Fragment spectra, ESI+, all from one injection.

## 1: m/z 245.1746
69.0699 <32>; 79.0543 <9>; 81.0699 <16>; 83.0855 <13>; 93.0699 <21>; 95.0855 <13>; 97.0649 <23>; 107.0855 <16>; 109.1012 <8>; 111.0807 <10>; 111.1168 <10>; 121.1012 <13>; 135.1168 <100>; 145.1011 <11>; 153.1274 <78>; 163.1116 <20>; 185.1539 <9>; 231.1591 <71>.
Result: C13H25O4+; most likely C13H24O4 as [M+H]+. No structure assigned. Likely class: Fatty Acyls. Observed at 12.4 min.
Chance of each structure for C13H24O4 [M+H]+: Dimethyl undecanedioate, COC(=O)CCCCCCCCCC(=O)OC (14%) | 12-methoxy-12-oxododecanoic acid, COC(=O)CCCCCCCCCCC(=O)O (4%) | something else (82%)
Assigned peaks: m/z 69.0699 C5H9+ | m/z 79.0543 C6H7+ | m/z 81.0699 C6H9+ | m/z 83.0855 C6H11+ | m/z 93.0699 C7H9+ | m/z 95.0855 C7H11+ | m/z 97.0649 C6H9O+ | m/z 107.0855 C8H11+ | m/z 109.1012 C8H13+ | m/z 111.0807 C7H11O+ | m/z 111.1168 C8H15+ | m/z 121.1012 C9H13+ | m/z 135.1168 C10H15+ | m/z 145.1011 C11H13+ | m/z 153.1274 C10H17O+ | m/z 163.1116 C11H15O+ | m/z 185.1539 C11H21O2+ | m/z 231.1591 C12H23O4+

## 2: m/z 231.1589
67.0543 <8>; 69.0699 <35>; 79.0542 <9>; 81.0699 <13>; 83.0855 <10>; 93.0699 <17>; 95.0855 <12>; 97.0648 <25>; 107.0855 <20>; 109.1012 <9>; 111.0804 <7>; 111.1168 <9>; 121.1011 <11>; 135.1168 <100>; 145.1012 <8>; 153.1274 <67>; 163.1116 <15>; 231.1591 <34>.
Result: Composition C12H23O4+; not identified further. Observed at 12.4 min.
Assigned peaks: m/z 67.0543 C5H7+ | m/z 69.0699 C5H9+ | m/z 79.0542 C6H7+ | m/z 81.0699 C6H9+ | m/z 83.0855 C6H11+ | m/z 93.0699 C7H9+ | m/z 95.0855 C7H11+ | m/z 97.0648 C6H9O+ | m/z 107.0855 C8H11+ | m/z 109.1012 C8H13+ | m/z 111.0804 C7H11O+ | m/z 111.1168 C8H15+ | m/z 121.1011 C9H13+ | m/z 135.1168 C10H15+ | m/z 145.1012 C11H13+ | m/z 153.1274 C10H17O+ | m/z 163.1116 C11H15O+ | m/z 231.1591 C12H23O4+ (precursor)

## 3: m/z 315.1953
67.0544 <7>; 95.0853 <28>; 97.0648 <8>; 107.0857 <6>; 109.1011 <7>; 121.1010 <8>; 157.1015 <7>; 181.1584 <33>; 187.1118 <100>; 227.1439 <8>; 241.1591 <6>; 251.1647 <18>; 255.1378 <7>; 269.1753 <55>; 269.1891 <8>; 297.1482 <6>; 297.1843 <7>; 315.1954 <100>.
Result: Composition C20H27O3+; not identified further. Observed at 12.3 min.
Chance of each structure: CC(C)c1ccc2c(c1)C(=O)CC1C(C)(C(=O)O)CCCC21C as [M+H]+ (27%) | CC(C)c1ccc2c(c1)C(OO)CC1C(C)(C(=O)O)CCCC21C as [M+H-H2O]+ (10%) | CC(C)(O)c1ccc2c(c1)C(O)CC1C(C)(C(=O)O)CCCC21C as [M+H-H2O]+ (9%) | something else (54%)
Assigned peaks: m/z 67.0544 C5H7+ | m/z 95.0853 C7H11+ | m/z 97.0648 C6H9O+ | m/z 107.0857 C8H11+ | m/z 109.1011 C8H13+ | m/z 121.1010 C9H13+ | m/z 157.1015 C12H13+ | m/z 181.1584 C12H21O+ | m/z 187.1118 C13H15O+ | m/z 227.1439 C16H19O+ | m/z 241.1591 C17H21O+ | m/z 251.1647 C15H23O3+ | m/z 255.1378 C17H19O2+ | m/z 269.1891 C19H25O+ | m/z 297.1843 C20H25O2+ | m/z 315.1954 C20H27O3+ (precursor)

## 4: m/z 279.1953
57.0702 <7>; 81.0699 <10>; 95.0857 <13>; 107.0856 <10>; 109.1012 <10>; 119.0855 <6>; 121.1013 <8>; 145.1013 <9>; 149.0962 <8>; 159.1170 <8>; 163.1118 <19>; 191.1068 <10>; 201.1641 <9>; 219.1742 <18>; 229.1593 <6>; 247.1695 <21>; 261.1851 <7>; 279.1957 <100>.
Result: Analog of Methyl jasmonate (CCC=CCC1C(=O)CCC1CC(=O)OC); mass difference +54.0470, +C4H6. Likely C17H26O3, observed as [M+H]+. The scaffold is a hypothesis. Observed at 12.3 min.
Assigned peaks: m/z 57.0702 C4H9+ | m/z 81.0699 C6H9+ | m/z 95.0857 C7H11+ | m/z 107.0856 C8H11+ | m/z 109.1012 C8H13+ | m/z 119.0855 C9H11+ | m/z 121.1013 C9H13+ | m/z 145.1013 C11H13+ | m/z 149.0962 C10H13O+ | m/z 159.1170 C12H15+ | m/z 163.1118 C11H15O+ | m/z 191.1068 C12H15O2+ | m/z 201.1641 C15H21+ | m/z 219.1742 C15H23O+ | m/z 229.1593 C16H21O+ | m/z 247.1695 C16H23O2+ | m/z 261.1851 C17H25O2+ | m/z 279.1957 C17H27O3+ (precursor)

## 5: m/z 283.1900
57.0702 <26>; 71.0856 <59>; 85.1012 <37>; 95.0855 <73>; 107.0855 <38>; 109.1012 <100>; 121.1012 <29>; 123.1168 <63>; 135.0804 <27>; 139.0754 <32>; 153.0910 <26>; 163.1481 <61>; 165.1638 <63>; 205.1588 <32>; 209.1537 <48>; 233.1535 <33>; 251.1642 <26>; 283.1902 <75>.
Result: Composition C16H27O4+; not identified further. Observed at 12.3 min.
Assigned peaks: m/z 57.0702 C4H9+ | m/z 71.0856 C5H11+ | m/z 85.1012 C6H13+ | m/z 95.0855 C7H11+ | m/z 107.0855 C8H11+ | m/z 109.1012 C8H13+ | m/z 121.1012 C9H13+ | m/z 123.1168 C9H15+ | m/z 135.0804 C9H11O+ | m/z 139.0754 C8H11O2+ | m/z 153.0910 C9H13O2+ | m/z 163.1481 C12H19+ | m/z 165.1638 C12H21+ | m/z 205.1588 C14H21O+ | m/z 209.1537 C13H21O2+ | m/z 233.1535 C15H21O2+ | m/z 251.1642 C15H23O3+ | m/z 283.1902 C16H27O4+ (precursor)

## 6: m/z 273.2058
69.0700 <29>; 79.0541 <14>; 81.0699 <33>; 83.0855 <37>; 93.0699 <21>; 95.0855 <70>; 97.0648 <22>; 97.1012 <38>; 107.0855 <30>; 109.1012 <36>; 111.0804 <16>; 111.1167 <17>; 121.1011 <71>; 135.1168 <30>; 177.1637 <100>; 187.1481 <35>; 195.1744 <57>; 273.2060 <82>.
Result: C15H29O4+; most likely C15H28O4 as [M+H]+. No structure assigned. Likely class: Fatty Acyls. Observed at 12.4 min.
Chance of each structure for C15H28O4 [M+H]+: 14-methoxy-14-oxotetradecanoic acid, COC(=O)CCCCCCCCCCCCC(=O)O (43%) | Pentadecanedioic acid, O=C(O)CCCCCCCCCCCCCC(=O)O (6%) | something else (51%)
Assigned peaks: m/z 69.0700 C5H9+ | m/z 79.0541 C6H7+ | m/z 81.0699 C6H9+ | m/z 83.0855 C6H11+ | m/z 93.0699 C7H9+ | m/z 95.0855 C7H11+ | m/z 97.0648 C6H9O+ | m/z 97.1012 C7H13+ | m/z 107.0855 C8H11+ | m/z 109.1012 C8H13+ | m/z 111.0804 C7H11O+ | m/z 111.1167 C8H15+ | m/z 121.1011 C9H13+ | m/z 135.1168 C10H15+ | m/z 177.1637 C13H21+ | m/z 187.1481 C14H19+ | m/z 195.1744 C13H23O+ | m/z 273.2060 C15H29O4+ (precursor)

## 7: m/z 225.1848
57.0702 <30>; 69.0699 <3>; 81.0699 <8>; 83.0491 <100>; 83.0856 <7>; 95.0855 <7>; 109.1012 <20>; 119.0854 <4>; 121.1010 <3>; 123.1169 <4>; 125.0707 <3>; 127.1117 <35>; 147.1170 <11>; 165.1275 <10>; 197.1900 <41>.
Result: Composition C14H25O2+; not identified further. Observed at 12.3 min.
Assigned peaks: m/z 57.0702 C4H9+ | m/z 81.0699 C6H9+ | m/z 83.0491 C5H7O+ | m/z 83.0856 C6H11+ | m/z 95.0855 C7H11+ | m/z 109.1012 C8H13+ | m/z 127.1117 C8H15O+ | m/z 147.1170 C11H15+ | m/z 165.1275 C11H17O+ | m/z 197.1900 C13H25O+

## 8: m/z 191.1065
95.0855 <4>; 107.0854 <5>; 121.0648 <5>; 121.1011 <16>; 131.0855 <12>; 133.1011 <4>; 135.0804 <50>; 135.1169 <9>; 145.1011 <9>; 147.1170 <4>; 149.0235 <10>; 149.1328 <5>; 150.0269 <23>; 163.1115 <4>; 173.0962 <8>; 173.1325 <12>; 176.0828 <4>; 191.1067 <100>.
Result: Composition C12H15O2+; not identified further. Observed at 12.3 min.
Assigned peaks: m/z 95.0855 C7H11+ | m/z 107.0854 C8H11+ | m/z 121.0648 C8H9O+ | m/z 121.1011 C9H13+ | m/z 131.0855 C10H11+ | m/z 133.1011 C10H13+ | m/z 135.0804 C9H11O+ | m/z 135.1169 C10H15+ | m/z 145.1011 C11H13+ | m/z 147.1170 C11H15+ | m/z 163.1115 C11H15O+ | m/z 173.0962 C12H13O+ | m/z 191.1067 C12H15O2+ (precursor)

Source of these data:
Listed for the study as a whole: Synechococcus, environmental samples
Acquired on: Q Exactive
Preparation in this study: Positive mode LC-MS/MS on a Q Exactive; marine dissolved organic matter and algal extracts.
Study design: Interlaboratory comparison of LC-MS/MS profiling of marine dissolved organic matter and algal extracts. Samples from one lab were run in positive mode with replicate injections.
Method: positive mode MS/MS, Q Exactive
Study: DOM Interlab-LCMS 2021 - lab22
